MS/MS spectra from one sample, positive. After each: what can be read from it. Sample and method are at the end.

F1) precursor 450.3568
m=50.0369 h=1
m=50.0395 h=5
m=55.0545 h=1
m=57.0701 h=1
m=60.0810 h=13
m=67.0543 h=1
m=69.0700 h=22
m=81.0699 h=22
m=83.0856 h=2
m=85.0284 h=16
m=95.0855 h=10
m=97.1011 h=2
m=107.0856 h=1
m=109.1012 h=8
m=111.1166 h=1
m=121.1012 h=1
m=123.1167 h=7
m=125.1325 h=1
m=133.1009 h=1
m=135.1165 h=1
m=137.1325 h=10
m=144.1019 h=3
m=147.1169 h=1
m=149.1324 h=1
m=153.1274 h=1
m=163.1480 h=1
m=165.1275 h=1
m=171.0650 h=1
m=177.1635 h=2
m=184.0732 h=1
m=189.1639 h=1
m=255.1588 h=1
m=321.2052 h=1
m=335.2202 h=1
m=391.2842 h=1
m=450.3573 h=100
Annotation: [M+H]+ of CAR 20:3, C27H47NO4 (rule-based lipid annotation). RT 13.7 min.
Annotated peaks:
  55.0545 C4H7+
  57.0701 C4H9+
  60.0810 C3H10N+
  67.0543 C5H7+
  69.0700 C5H9+
  81.0699 C6H9+
  83.0856 C6H11+
  85.0284 C4H5O2+
  95.0855 C7H11+
  97.1011 C7H13+
  107.0856 C8H11+
  109.1012 C8H13+
  121.1012 C9H13+
  123.1167 C9H15+
  135.1165 C10H15+
  137.1325 C10H17+
  144.1019 C7H14NO2+
  147.1169 C11H15+
  163.1480 C12H19+
  165.1275 C11H17O+
  171.0650 C8H11O4+
  177.1635 C13H21+
  189.1639 C14H21+
  255.1588 C14H23O4+
  335.2202 C20H31O4+
  450.3573 C27H48NO4+ (precursor)

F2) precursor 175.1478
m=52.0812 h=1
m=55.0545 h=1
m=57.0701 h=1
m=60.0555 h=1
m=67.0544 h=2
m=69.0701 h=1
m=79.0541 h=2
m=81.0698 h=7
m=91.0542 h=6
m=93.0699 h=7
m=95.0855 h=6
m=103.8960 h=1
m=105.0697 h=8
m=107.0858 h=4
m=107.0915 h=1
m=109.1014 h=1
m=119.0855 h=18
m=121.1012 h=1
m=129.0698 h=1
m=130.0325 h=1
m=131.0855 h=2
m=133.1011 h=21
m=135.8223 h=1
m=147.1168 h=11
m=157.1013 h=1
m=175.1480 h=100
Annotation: Composition C13H19+; not identified further. May be an in-source fragment. Confidence 1.00. RT 13.6 min.
Annotated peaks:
  57.0701 C4H9+
  67.0544 C5H7+
  69.0701 C5H9+
  79.0541 C6H7+ (C7H12 lost)
  81.0698 C6H9+ (C7H10 lost)
  91.0542 C7H7+ (C6H12 lost)
  93.0699 C7H9+ (C6H10 lost)
  95.0855 C7H11+ (C6H8 lost)
  105.0697 C8H9+ (C5H10 lost)
  107.0858 C8H11+ (C5H8 lost)
  109.1014 C8H13+ (C5H6 lost)
  119.0855 C9H11+ (C4H8 lost)
  121.1012 C9H13+ (C4H6 lost)
  131.0855 C10H11+ (C3H8 lost)
  133.1011 C10H13+ (C3H6 lost)
  147.1168 C11H15+ (C2H4 lost)
  175.1480 C13H19+ (precursor)

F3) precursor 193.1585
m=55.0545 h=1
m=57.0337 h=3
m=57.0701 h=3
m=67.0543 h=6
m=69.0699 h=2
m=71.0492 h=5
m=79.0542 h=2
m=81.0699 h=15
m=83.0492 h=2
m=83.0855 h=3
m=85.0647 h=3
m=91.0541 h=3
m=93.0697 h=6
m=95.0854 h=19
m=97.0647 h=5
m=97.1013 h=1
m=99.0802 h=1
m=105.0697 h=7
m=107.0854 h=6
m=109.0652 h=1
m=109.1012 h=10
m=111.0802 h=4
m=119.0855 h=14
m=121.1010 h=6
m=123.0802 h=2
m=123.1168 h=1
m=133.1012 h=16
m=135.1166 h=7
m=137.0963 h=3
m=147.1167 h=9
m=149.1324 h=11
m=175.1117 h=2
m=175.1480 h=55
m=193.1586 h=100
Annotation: Composition C13H21O+; not identified further. May be an in-source fragment. Confidence 1.00. RT 13.6 min.
Annotated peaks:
  57.0337 C3H5O+
  57.0701 C4H9+
  67.0543 C5H7+
  69.0699 C5H9+
  71.0492 C4H7O+
  81.0699 C6H9+
  83.0855 C6H11+
  85.0647 C5H9O+
  91.0541 C7H7+
  93.0697 C7H9+
  95.0854 C7H11+ (C6H10O lost)
  97.0647 C6H9O+ (C7H12 lost)
  105.0697 C8H9+ (C5H12O lost)
  107.0854 C8H11+ (C5H10O lost)
  109.1012 C8H13+ (C5H8O lost)
  111.0802 C7H11O+ (C6H10 lost)
  119.0855 C9H11+ (C4H10O lost)
  121.1010 C9H13+ (C4H8O lost)
  123.0802 C8H11O+ (C5H10 lost)
  133.1012 C10H13+ (C3H8O lost)
  135.1166 C10H15+ (C3H6O lost)
  137.0963 C9H13O+ (C4H8 lost)
  147.1167 C11H15+ (C2H6O lost)
  149.1324 C11H17+ (C2H4O lost)
  175.1480 C13H19+ (H2O lost)
  193.1586 C13H21O+ (precursor)

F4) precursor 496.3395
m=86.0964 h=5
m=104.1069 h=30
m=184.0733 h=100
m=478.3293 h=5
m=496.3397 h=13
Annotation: Fragments are those of a lysophosphatidylcholine. Mass fits LPC 16:0, C24H50NO7P, as [M+H]+. RT 13.8 min.
Annotated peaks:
  86.0964 C5H12N+
  104.1069 C5H14NO+
  184.0733 C5H15NO4P+
  478.3293 C24H49NO6P+ (H2O lost)
  496.3397 C24H51NO7P+ (precursor)

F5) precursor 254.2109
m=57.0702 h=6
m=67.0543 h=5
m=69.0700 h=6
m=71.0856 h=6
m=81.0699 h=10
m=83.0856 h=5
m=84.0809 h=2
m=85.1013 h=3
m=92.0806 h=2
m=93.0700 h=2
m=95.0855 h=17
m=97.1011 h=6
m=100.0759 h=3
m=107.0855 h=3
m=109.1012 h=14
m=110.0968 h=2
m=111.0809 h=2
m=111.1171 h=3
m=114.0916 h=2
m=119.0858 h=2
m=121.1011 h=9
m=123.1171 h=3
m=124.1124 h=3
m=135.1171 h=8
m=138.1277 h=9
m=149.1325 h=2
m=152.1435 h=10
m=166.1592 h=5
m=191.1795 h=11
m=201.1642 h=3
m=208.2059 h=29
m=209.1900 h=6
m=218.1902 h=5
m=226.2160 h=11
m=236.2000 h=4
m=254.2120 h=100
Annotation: Composition C15H28NO2+; not identified further. Confidence 0.99. RT 13.7 min.
Annotated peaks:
  57.0702 C4H9+
  67.0543 C5H7+
  69.0700 C5H9+
  71.0856 C5H11+
  81.0699 C6H9+
  83.0856 C6H11+
  84.0809 C5H10N+
  85.1013 C6H13+
  93.0700 C7H9+
  95.0855 C7H11+
  97.1011 C7H13+
  100.0759 C5H10NO+
  107.0855 C8H11+
  109.1012 C8H13+
  110.0968 C7H12N+
  111.0809 C7H11O+
  111.1171 C8H15+
  114.0916 C6H12NO+
  119.0858 C9H11+
  121.1011 C9H13+
  123.1171 C9H15+
  124.1124 C8H14N+
  135.1171 C10H15+
  138.1277 C9H16N+
  149.1325 C11H17+
  152.1435 C10H18N+
  166.1592 C11H20N+ (C4H8O2 lost)
  191.1795 C14H23+ (CH5NO2 lost)
  201.1642 C15H21+ (2 H2O + NH3 lost)
  208.2059 C14H26N+ (CH2O2 lost)
  209.1900 C14H25O+ (CH3NO lost)
  218.1902 C15H24N+ (2 H2O lost)
  226.2160 C14H28NO+ (CO lost)
  236.2000 C15H26NO+ (H2O lost)
  254.2120 C15H28NO2+ (precursor)

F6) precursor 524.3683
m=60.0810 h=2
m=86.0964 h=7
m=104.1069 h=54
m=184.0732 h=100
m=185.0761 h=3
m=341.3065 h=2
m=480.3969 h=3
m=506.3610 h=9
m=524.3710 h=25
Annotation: Level 3: LPC 18:0 | C26H54NO7P | [M+H]+. RT 13.8 min.
Annotated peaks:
  86.0964 C5H12N+
  104.1069 C5H14NO+
  184.0732 C5H15NO4P+
  506.3610 C26H53NO6P+ (H2O lost)
  524.3710 C26H55NO7P+ (precursor)

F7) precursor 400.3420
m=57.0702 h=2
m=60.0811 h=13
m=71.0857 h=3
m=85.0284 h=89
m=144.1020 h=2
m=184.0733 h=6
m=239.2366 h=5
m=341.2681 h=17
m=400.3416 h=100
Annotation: Composition C23H46NO4+; not identified further. Class: Fatty Acyls. Confidence 1.00. RT 13.7 min.
Annotated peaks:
  60.0811 C3H10N+
  85.0284 C4H5O2+
  239.2366 C16H31O+
  341.2681 C20H37O4+ (C3H9N lost)
  400.3416 C23H46NO4+ (precursor)

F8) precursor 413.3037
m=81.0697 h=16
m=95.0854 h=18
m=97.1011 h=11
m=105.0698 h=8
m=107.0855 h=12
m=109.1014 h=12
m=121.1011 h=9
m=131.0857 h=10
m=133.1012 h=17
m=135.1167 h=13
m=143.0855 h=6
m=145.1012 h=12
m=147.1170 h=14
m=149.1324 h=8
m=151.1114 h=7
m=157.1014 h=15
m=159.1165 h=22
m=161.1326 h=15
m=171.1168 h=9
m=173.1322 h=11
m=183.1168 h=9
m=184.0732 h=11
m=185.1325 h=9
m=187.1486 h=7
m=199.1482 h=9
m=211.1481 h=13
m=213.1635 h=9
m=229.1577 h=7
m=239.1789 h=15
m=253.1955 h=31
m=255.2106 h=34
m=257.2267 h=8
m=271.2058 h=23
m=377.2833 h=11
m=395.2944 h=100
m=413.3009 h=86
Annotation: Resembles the [M+H]+ spectrum of 9-acetyl-17-hydroxy-10,14-dimethyl-20-oxahexacyclo[11.9.0.0<2,10>.0<4,9>.0<14, 19>.0<19,21>]docosane (CC(=O)C12CCCCC1CC1C3CC4OC45CC(O)CCC5(C)C3CCC12C, m/z 387.2894); the precursor differs by +C2H2. Ion C27H41O3+, neutral C27H40O3. Treat the relationship as a lead only. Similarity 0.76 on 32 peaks. RT 13.7 min.
Annotated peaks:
  81.0697 C6H9+
  95.0854 C7H11+
  105.0698 C8H9+
  107.0855 C8H11+
  109.1014 C8H13+
  121.1011 C9H13+
  131.0857 C10H11+
  133.1012 C10H13+
  135.1167 C10H15+
  143.0855 C11H11+
  145.1012 C11H13+
  147.1170 C11H15+
  149.1324 C11H17+
  151.1114 C10H15O+
  157.1014 C12H13+
  159.1165 C12H15+
  161.1326 C12H17+
  171.1168 C13H15+
  173.1322 C13H17+
  183.1168 C14H15+
  185.1325 C14H17+
  187.1486 C14H19+
  199.1482 C15H19+
  211.1481 C16H19+
  213.1635 C16H21+
  229.1577 C16H21O+
  239.1789 C18H23+
  253.1955 C19H25+
  377.2833 C27H37O+ (2 H2O lost)
  395.2944 C27H39O2+ (H2O lost)
  413.3009 C27H41O3+ (precursor)

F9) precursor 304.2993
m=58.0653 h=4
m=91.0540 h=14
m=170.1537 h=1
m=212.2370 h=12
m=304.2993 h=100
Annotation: Benzododecinium, CCCCCCCCCCCC[N+](C)(C)Cc1ccccc1 or a close isomer (C21H38N, [M]+). Class: Benzene and substituted derivatives. Confidence 0.96. RT 13.6 min.
Annotated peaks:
  58.0653 C3H8N+
  91.0540 C7H7+
  212.2370 C14H30N+ (C7H8 lost)
  304.2993 C21H38N+ (precursor)
Possible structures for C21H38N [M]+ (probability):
  Benzododecinium, CCCCCCCCCCCC[N+](C)(C)Cc1ccccc1: 0.96
  something else: 0.04

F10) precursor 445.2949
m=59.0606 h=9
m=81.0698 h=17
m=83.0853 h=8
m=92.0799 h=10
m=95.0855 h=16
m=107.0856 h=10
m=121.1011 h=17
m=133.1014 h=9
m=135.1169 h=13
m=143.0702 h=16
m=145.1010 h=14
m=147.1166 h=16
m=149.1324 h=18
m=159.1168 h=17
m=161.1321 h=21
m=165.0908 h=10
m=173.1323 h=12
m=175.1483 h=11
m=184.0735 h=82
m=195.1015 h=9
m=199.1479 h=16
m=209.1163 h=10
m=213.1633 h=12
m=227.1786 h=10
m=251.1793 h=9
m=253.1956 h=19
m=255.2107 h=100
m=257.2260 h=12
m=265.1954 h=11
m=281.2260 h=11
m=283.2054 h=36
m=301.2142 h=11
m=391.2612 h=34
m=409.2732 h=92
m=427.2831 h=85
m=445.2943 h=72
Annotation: Formula only (level 4): ion C27H41O5+; adduct uncertain. RT 13.8 min.
Annotated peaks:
  81.0698 C6H9+
  83.0853 C6H11+
  95.0855 C7H11+
  107.0856 C8H11+
  121.1011 C9H13+
  133.1014 C10H13+
  135.1169 C10H15+
  143.0702 C7H11O3+
  145.1010 C11H13+
  147.1166 C11H15+
  149.1324 C11H17+
  159.1168 C12H15+
  161.1321 C12H17+
  165.0908 C10H13O2+
  173.1323 C13H17+
  175.1483 C13H19+
  184.0735 C9H12O4+•
  195.1015 C11H15O3+
  199.1479 C15H19+
  209.1163 C12H17O3+
  213.1633 C16H21+
  227.1786 C17H23+
  251.1793 C19H23+
  253.1956 C19H25+
  255.2107 C19H27+
  257.2260 C19H29+
  265.1954 C20H25+
  281.2260 C21H29+
  283.2054 C20H27O+
  409.2732 C27H37O3+ (2 H2O lost)
  427.2831 C27H39O4+ (H2O lost)
  445.2943 C27H41O5+ (precursor)

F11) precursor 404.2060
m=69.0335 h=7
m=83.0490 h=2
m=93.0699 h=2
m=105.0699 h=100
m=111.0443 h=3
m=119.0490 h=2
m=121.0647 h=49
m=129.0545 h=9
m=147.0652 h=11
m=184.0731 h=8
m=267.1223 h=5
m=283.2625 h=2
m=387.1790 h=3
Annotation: Ion C22H30NO6+, likely [M+NH4]+ of C22H26O6; structure open. Confidence 0.97. RT 13.8 min.
Annotated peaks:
  69.0335 C4H5O+
  105.0699 C8H9+
  121.0647 C8H9O+
  129.0545 C6H9O3+
  147.0652 C6H11O4+
  267.1223 C14H19O5+
Possible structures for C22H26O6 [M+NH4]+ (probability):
  Cc1ccc(C2OC3COC(c4ccc(C)cc4)OC3C(C(O)CO)O2)cc1: 0.47
  Cc1ccc(C2OCC(C(O)C(O)C3COC(c4ccc(C)cc4)O3)O2)cc1: 0.09
  Cc1ccccc1C1OC2COC(c3ccccc3C)OC2C(C(O)CO)O1: 0.04
  Cc1ccc(C2OCC(C3OC(c4ccc(C)cc4)OC3C(O)CO)O2)cc1: 0.03
  something else: 0.37

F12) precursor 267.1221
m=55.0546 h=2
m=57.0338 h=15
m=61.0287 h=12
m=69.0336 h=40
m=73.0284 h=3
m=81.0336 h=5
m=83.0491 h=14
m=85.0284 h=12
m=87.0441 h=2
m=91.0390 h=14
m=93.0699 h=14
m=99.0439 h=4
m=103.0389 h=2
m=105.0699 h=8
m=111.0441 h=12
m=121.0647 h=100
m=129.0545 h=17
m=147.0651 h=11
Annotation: Composition C14H19O5+; not identified further. Confidence 1.00. RT 13.8 min.
Annotated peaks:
  57.0338 C3H5O+
  61.0287 C2H5O2+
  69.0336 C4H5O+
  81.0336 C5H5O+
  83.0491 C5H7O+
  85.0284 C4H5O2+
  91.0390 C3H7O3+
  93.0699 C7H9+
  105.0699 C8H9+
  111.0441 C6H7O2+
  121.0647 C8H9O+
  129.0545 C6H9O3+
  147.0651 C6H11O4+
Possible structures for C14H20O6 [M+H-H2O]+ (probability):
  Cc1ccc(C2OC(CO)C(O)C(C(O)CO)O2)cc1: 0.06
  Cc1ccc(C2OCC(O)C(C(O)C(O)CO)O2)cc1: 0.06
  something else: 0.88

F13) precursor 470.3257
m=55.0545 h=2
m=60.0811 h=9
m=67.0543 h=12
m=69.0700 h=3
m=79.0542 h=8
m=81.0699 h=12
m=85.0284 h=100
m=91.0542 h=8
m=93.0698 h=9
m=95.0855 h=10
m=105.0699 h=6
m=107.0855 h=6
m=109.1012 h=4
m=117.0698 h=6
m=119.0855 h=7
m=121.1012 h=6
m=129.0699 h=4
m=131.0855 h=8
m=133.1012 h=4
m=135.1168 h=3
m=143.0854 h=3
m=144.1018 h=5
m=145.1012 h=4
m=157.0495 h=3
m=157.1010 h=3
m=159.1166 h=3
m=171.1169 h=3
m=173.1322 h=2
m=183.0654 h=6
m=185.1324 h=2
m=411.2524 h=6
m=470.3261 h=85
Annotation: Composition C29H44NO4+; not identified further. Class: Fatty Acyls. Confidence 0.99. RT 13.7 min.
Annotated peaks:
  60.0811 C3H10N+
  67.0543 C5H7+
  79.0542 C6H7+
  81.0699 C6H9+
  85.0284 C4H5O2+
  91.0542 C7H7+
  93.0698 C7H9+
  95.0855 C7H11+
  105.0699 C8H9+
  107.0855 C8H11+
  109.1012 C8H13+
  117.0698 C9H9+
  119.0855 C9H11+
  121.1012 C9H13+
  129.0699 C10H9+
  131.0855 C10H11+
  144.1018 C7H14NO2+
  145.1012 C11H13+
  183.0654 C9H11O4+
  411.2524 C26H35O4+ (C3H9N lost)
  470.3261 C29H44NO4+ (precursor)

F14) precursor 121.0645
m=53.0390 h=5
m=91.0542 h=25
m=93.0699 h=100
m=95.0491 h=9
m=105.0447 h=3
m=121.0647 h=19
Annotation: Composition C8H9O+; not identified further. Class: Benzene and substituted derivatives. Confidence 1.00. Co-elutes with F11, which gives this ion as a fragment: possibly formed in the source. RT 13.8 min.
Annotated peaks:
  53.0390 C4H5+ (C4H4O lost)
  91.0542 C7H7+ (CH2O lost)
  93.0699 C7H9+ (CO lost)
  95.0491 C6H7O+ (C2H2 lost)
  121.0647 C8H9O+ (precursor)

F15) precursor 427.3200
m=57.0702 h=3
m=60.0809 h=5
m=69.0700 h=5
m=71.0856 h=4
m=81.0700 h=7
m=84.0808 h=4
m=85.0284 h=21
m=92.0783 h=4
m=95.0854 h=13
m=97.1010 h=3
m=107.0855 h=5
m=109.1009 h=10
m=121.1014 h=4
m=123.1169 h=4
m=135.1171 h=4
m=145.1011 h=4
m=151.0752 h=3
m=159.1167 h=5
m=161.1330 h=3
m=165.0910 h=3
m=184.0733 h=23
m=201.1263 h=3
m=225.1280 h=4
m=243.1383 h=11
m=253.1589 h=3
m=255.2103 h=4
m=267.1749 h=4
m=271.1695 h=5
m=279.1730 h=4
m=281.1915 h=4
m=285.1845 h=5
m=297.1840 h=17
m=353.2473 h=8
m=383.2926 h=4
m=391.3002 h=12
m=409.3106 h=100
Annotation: Best ion formula, uncertain: C28H43O3+. Confidence 0.89. RT 13.8 min.
Annotated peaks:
  69.0700 C5H9+
  81.0700 C6H9+
  85.0284 C4H5O2+
  95.0854 C7H11+
  107.0855 C8H11+
  109.1009 C8H13+
  121.1014 C9H13+
  159.1167 C12H15+
  243.1383 C16H19O2+
  271.1695 C18H23O2+
  285.1845 C19H25O2+
  297.1840 C20H25O2+
  353.2473 C24H33O2+ (C4H10O lost)
  391.3002 C28H39O+ (2 H2O lost)
  409.3106 C28H41O2+ (H2O lost)

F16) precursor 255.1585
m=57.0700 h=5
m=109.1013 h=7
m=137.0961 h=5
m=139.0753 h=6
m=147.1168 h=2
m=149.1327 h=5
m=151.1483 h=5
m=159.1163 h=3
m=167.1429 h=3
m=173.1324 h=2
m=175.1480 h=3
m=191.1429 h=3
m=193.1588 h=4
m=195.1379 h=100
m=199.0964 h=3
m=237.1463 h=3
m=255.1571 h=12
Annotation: Composition C14H23O4+; not identified further. Confidence 0.99. RT 13.8 min.
Annotated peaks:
  57.0700 C4H9+
  109.1013 C8H13+
  137.0961 C9H13O+
  139.0753 C8H11O2+
  149.1327 C11H17+
  151.1483 C11H19+
  193.1588 C13H21O+ (CH2O3 lost)
  195.1379 C12H19O2+ (C2H4O2 lost)
  255.1571 C14H23O4+ (precursor)

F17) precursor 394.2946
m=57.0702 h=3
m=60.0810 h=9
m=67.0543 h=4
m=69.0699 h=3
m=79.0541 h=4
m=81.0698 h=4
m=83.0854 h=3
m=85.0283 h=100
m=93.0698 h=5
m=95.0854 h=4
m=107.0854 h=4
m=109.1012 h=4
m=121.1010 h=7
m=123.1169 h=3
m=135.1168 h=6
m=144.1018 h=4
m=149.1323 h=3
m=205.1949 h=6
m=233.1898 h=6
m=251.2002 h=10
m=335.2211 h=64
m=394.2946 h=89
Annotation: Level 3: CAR 16:3 | C23H39NO4 | [M+H]+. The chain is known only by its carbons and double bonds. RT 13.6 min.
Annotated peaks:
  60.0810 C3H10N+
  81.0698 C6H9+
  85.0283 C4H5O2+
  93.0698 C7H9+
  95.0854 C7H11+
  121.1010 C9H13+
  135.1168 C10H15+
  205.1949 C15H25+
  233.1898 C16H25O+
  251.2002 C16H27O2+
  335.2211 C20H31O4+ (C3H9N lost)
  394.2946 C23H40NO4+ (precursor)

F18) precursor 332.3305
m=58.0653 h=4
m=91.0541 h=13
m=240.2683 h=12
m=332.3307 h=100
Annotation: Benzyl-dimethyl-tetradecylammonium, CCCCCCCCCCCCCC[N+](C)(C)Cc1ccccc1 or a close isomer (C23H42N, [M]+). Class: Benzene and substituted derivatives. Confidence 0.97. RT 13.8 min.
Annotated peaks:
  58.0653 C3H8N+
  91.0541 C7H7+
  240.2683 C16H34N+ (C7H8 lost)
  332.3307 C23H42N+ (precursor)
Possible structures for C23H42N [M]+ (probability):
  Benzyl-dimethyl-tetradecylammonium, CCCCCCCCCCCCCC[N+](C)(C)Cc1ccccc1: 0.97
  something else: 0.03

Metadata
Source: Homo sapiens
Method: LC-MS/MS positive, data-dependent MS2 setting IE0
Material: meconium
Study: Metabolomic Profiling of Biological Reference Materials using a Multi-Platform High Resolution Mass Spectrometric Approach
Tags: Metabolomics, Biofluid
Repository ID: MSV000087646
